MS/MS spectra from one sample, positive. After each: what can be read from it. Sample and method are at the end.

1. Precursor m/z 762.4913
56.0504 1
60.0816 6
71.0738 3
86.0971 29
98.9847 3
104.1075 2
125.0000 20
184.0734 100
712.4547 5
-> Unknown. Energy setting: 27.5.

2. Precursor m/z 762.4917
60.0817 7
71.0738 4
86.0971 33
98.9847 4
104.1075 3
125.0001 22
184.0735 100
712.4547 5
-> Unassigned. Energy setting: 27.5.

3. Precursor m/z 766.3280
85.0290 9 C4H5O2+
137.0599 20 C8H9O2+
151.0755 9 C9H11O2+
161.0597 8 C10H9O2+
167.0704 22 C9H11O3+
181.0500 15 C9H9O4+
300.0977 8
313.1063 30
313.1434 25 C19H21O4+
327.1233 15 C19H19O5+
331.1542 8 C19H23O5+
339.1241 12 C20H19O5+
341.1386 22 C20H21O5+
359.1489 100 C20H23O6+
361.1634 15
371.1489 24 C21H23O6+
373.1657 9 C21H25O6+
521.2157 9
-> Likely formula C37H48O16 ([M+NH4]+, ion C37H52NO16+). Likely class: 2-arylbenzofuran flavonoids. Energy setting: 27.5.

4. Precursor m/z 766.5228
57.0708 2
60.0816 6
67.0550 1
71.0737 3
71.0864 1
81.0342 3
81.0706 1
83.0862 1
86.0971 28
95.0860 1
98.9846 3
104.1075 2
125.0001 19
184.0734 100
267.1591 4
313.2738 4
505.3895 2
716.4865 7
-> No confident match or formula. Energy setting: 27.5.

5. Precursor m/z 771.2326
107.0496 2
147.0055 1
165.0164 3
185.0428 1
217.0476 2
233.0301 1
235.0582 18 C10H12NaO5+
255.0839 4 C10H16NaO6+
295.0675 3
337.0783 1
397.1109 100 C16H22NaO10+
398.1144 3
-> The ion is C32H44NaO20+. Energy setting: 27.5.

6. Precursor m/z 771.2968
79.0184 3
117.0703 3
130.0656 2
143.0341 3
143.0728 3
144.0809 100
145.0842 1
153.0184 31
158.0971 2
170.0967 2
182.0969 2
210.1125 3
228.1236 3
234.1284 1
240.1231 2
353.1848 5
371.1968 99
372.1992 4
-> No annotation. Energy setting: 27.5.

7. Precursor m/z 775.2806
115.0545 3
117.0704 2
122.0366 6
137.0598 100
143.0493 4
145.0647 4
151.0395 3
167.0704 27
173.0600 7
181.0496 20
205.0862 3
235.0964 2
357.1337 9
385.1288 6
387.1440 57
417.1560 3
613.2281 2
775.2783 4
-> Not annotated. Energy setting: 27.5.

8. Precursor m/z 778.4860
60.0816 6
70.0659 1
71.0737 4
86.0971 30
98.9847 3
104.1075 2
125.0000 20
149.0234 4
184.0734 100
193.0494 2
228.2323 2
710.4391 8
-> Unknown. Energy setting: 27.5.

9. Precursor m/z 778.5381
60.0817 7 C3H10N+
71.0738 4
86.0971 33 C5H12N+
98.9848 4 H4O4P+
104.1075 2
125.0002 23 C2H6O4P+
184.0735 100 C5H15NO4P+
778.5396 1 C44H77NO8P+ precursor
-> [M+H]+ of PC 36:6, C44H76NO8P (rule-based lipid annotation). Sum composition; the individual chains are not resolved. Energy setting: 27.5.

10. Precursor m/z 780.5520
57.0708 2
60.0816 6 C3H10N+
67.0550 2
71.0737 4
71.0862 1
79.0551 1
81.0342 3
81.0706 2
86.0971 33 C5H12N+
95.0861 1
98.9846 4 H4O4P+
104.1074 2
125.0001 22 C2H6O4P+
184.0734 100 C5H15NO4P+
267.1593 4 C15H23O4+
341.3053 3
533.4201 3
780.5547 2 C44H79NO8P+ precursor
-> Level 3: PC 36:5 | C44H78NO8P | [M+H]+. Energy setting: 27.5.

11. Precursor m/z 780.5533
60.0817 7 C3H10N+
71.0738 4
86.0971 32 C5H12N+
98.9847 4 H4O4P+
104.1074 2
125.0001 23 C2H6O4P+
184.0734 100 C5H15NO4P+
780.5537 2 C44H79NO8P+ precursor
-> Level 3: PC 36:5 | C44H78NO8P | [M+H]+. Energy setting: 27.5.

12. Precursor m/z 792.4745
67.0551 100 C5H7+
79.0550 47 C6H7+
81.0343 72 C5H5O+
81.0707 72 C6H9+
83.0862 40 C6H11+
91.0549 55 C7H7+
93.0705 44 C7H9+
95.0497 31 C6H7O+
105.0704 44 C8H9+
107.0861 33 C8H11+
109.1017 47 C8H13+
193.1226 52 C12H17O2+
211.1331 56 C12H19O3+
275.2010 34 C18H27O2+
285.1700 61 C15H25O5+
439.2700 77 C24H39O7+
479.3006 65 C27H43O7+
559.3639 43
-> Likely formula C39H66O15 ([M+NH4]+, ion C39H70NO15+). Energy setting: 27.5.

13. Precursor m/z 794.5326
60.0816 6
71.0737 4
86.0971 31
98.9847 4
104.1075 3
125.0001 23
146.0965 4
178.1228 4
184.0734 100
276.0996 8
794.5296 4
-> Unassigned. Energy setting: 27.5.

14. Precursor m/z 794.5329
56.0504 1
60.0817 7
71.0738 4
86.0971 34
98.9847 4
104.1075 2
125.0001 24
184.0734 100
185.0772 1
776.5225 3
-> Unknown. Energy setting: 27.5.

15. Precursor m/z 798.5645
60.0817 6 C3H10N+
71.0738 4
86.0971 32 C5H12N+
98.9847 4 H4O4P+
104.1075 2
125.0001 22 C2H6O4P+
184.0735 100 C5H15NO4P+
185.0768 1
780.5546 3
-> Lipid PC 36:4;O (C44H80NO9P, [M+H]+); chains and positions are not fixed. Energy setting: 27.5.

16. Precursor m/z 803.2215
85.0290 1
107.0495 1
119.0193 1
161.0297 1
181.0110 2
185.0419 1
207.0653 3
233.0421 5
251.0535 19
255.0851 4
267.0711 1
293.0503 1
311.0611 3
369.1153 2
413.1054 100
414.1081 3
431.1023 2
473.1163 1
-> No annotation. Energy setting: 27.5.

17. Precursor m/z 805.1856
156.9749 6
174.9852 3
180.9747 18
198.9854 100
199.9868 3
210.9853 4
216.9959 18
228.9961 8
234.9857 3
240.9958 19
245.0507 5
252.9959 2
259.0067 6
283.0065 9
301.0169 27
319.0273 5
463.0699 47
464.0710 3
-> Unknown. Energy setting: 27.5.

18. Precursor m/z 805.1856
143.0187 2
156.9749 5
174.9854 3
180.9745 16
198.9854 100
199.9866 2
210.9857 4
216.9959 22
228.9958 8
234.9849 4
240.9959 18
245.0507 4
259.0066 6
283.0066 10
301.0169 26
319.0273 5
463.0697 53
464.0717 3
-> No annotation. Energy setting: 27.5.

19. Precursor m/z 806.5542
56.0503 1
60.0817 6 C3H10N+
71.0738 4
86.0971 32 C5H12N+
98.9847 4
104.1075 3
125.0001 21 C2H6O4P+
184.0735 100 C5H15NO4P+
650.4396 1
690.4722 1
770.5358 1
788.5439 1
806.5533 2 C42H81NO11P+ precursor
-> The ion is C42H81NO11P+. Likely class: Glycerophospholipids. Energy setting: 27.5.

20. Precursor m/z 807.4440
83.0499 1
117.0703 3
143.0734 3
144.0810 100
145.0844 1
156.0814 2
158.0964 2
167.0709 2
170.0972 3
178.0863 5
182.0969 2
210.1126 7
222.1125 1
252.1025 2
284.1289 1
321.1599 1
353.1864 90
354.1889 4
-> Not annotated. Energy setting: 27.5.

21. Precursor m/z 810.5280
60.0817 6 C3H10N+
71.0738 3
86.0971 29 C5H12N+
98.9847 3
104.1075 2
125.0001 20 C2H6O4P+
184.0735 100 C5H15NO4P+
774.5072 4 C44H73NO8P+ loss of 2 H2O
-> The ion is C44H77NO10P+. Likely class: Glycerophospholipids. Energy setting: 27.5.
Structure candidates, most likely first: CCCCCC=CCC1C=CC(=O)C1=CC1OC1CCCC(=O)OC(COC(=O)CCCCCCCCCCCCCCC)COP(=O)(O)OCC[N+](C)(C)C as [M]+: 0.09 | CCC=CCC=CC=CC(O)CCCCCCCC(=O)OCC(COP(=O)(O)OCC[N+](C)(C)C)OC(=O)CCCCCCCCc1oc(CCC)c(C)c1C as [M+H]+: 0.05 | CCC=CCC=CC=CC(O)CCCCCCCC(=O)OC(COC(=O)CCCCCCCCc1oc(CCC)c(C)c1C)COP(=O)(O)OCC[N+](C)(C)C as [M+H]+: 0.04 | CCC=CCC(O)C=CC=CCCCCCCCC(=O)OCC(COP(=O)(O)OCC[N+](C)(C)C)OC(=O)CCCCCCCCc1oc(CCC)c(C)c1C as [M+H]+: 0.03 | something else: 0.79

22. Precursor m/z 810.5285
60.0817 6 C3H10N+
71.0738 4
86.0971 32 C5H12N+
98.9847 4 H4O4P+
104.1075 3
125.0001 23 C2H6O4P+
184.0735 100 C5H15NO4P+
291.1953 1
810.5266 5 C44H77NO10P+ precursor
-> The ion is C44H77NO10P+. Likely class: Glycerophospholipids. Energy setting: 27.5.
Structure candidates, most likely first: CCCCCC=CCC1C=CC(=O)C1=CC1OC1CCCC(=O)OC(COC(=O)CCCCCCCCCCCCCCC)COP(=O)(O)OCC[N+](C)(C)C as [M]+: 0.09 | CCC=CCC=CC=CC(O)CCCCCCCC(=O)OCC(COP(=O)(O)OCC[N+](C)(C)C)OC(=O)CCCCCCCCc1oc(CCC)c(C)c1C as [M+H]+: 0.05 | CCC=CCC=CC=CC(O)CCCCCCCC(=O)OC(COC(=O)CCCCCCCCc1oc(CCC)c(C)c1C)COP(=O)(O)OCC[N+](C)(C)C as [M+H]+: 0.04 | CCC=CCC(O)C=CC=CCCCCCCCC(=O)OCC(COP(=O)(O)OCC[N+](C)(C)C)OC(=O)CCCCCCCCc1oc(CCC)c(C)c1C as [M+H]+: 0.03 | something else: 0.79

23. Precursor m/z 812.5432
60.0816 6 C3H10N+
71.0738 4
86.0971 30 C5H12N+
98.9847 3
104.1075 2
125.0001 21 C2H6O4P+
184.0734 100 C5H15NO4P+
185.0771 2
812.5444 3 C44H79NO10P+ precursor
-> The ion is C44H79NO10P+. Likely class: Glycerophospholipids. Energy setting: 27.5.

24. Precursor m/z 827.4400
61.0293 10 C2H5O2+
67.0551 12 C5H7+
73.0292 8 C3H5O2+
85.0292 9 C4H5O2+
91.0550 7 C7H7+
97.0291 9 C5H5O2+
283.1523 12 C13H24NaO5+
301.0897 12 C11H18NaO8+
413.1795 10 C18H30NaO9+
427.1946 7 C19H32NaO9+
439.1948 7 C20H32NaO9+
501.2316 27 C22H38NaO11+
529.2255 13 C23H38NaO12+
573.2511 9 C25H42NaO13+
699.3546 19
723.3925 48 C36H60NaO13+
741.3667 44 C35H58NaO15+ loss of C5H10O
827.4399 100 C40H68NaO16+ precursor
-> Likely formula C40H68O16 ([M+Na]+, ion C40H68NaO16+). Energy setting: 27.5.

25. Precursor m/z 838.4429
67.0551 35 C5H7+
79.0549 27 C6H7+
81.0342 37 C5H5O+
81.0706 45 C6H9+
83.0861 18 C6H11+
85.0291 16 C4H5O2+
91.0548 22 C7H7+
93.0704 38 C7H9+
107.0859 18 C8H11+
121.1014 15 C9H13+
149.1326 17 C11H17+
193.1226 21 C12H17O2+
211.1329 24 C12H19O3+
267.1592 19 C15H23O4+
269.1747 69 C15H25O4+
285.1699 20 C15H25O5+
461.2897 41 C27H41O6+
479.3004 100 C27H43O7+
-> Likely formula C39H64O18 ([M+NH4]+, ion C39H68NO18+). Energy setting: 27.5.

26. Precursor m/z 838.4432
67.0551 41 C5H7+
79.0550 30 C6H7+
81.0342 43 C5H5O+
81.0706 50 C6H9+
83.0862 26 C6H11+
85.0291 21 C4H5O2+
91.0549 33 C7H7+
93.0705 35 C7H9+
95.0497 21 C6H7O+
105.0704 17 C8H9+
107.0860 18 C8H11+
193.1228 27 C12H17O2+
211.1330 35 C12H19O3+
267.1594 26 C15H23O4+
269.1749 47 C15H25O4+
285.1696 30 C15H25O5+
461.2903 58 C27H41O6+
479.3007 100 C27H43O7+
-> Likely formula C39H64O18 ([M+NH4]+, ion C39H68NO18+). Energy setting: 27.5.

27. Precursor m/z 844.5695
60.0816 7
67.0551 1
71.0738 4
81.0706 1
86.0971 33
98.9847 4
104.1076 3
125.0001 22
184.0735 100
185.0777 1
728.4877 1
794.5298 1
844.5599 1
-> Unassigned. Energy setting: 27.5.

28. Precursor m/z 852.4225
67.0551 15 C5H7+
79.0550 17 C6H7+
81.0342 34 C5H5O+
81.0706 16 C6H9+
83.0862 15 C6H11+
85.0291 17 C4H5O2+
91.0549 17 C7H7+
93.0705 15 C7H9+
95.0497 14 C6H7O+
105.0704 12 C8H9+
119.0859 12 C9H11+
163.1120 12 C11H15O+
193.1227 19 C12H17O2+
211.1330 30 C12H19O3+
283.1542 40 C15H23O5+
285.1700 26 C15H25O5+
475.2704 17 C27H39O7+
493.2799 100 C27H41O8+
-> Likely formula C39H62O19 ([M+NH4]+, ion C39H66NO19+). Energy setting: 27.5.

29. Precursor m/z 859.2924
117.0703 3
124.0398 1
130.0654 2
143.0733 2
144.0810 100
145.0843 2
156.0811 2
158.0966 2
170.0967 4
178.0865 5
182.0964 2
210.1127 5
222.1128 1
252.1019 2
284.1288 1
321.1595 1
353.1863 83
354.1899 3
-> Unknown. Energy setting: 27.5.

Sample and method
Source given for the study: Nyssa sinensis
Mass spectrometer: Q Exactive
Data set: Reference metabolome of Nyssa sinensis, several tissues, redundant spectra removed
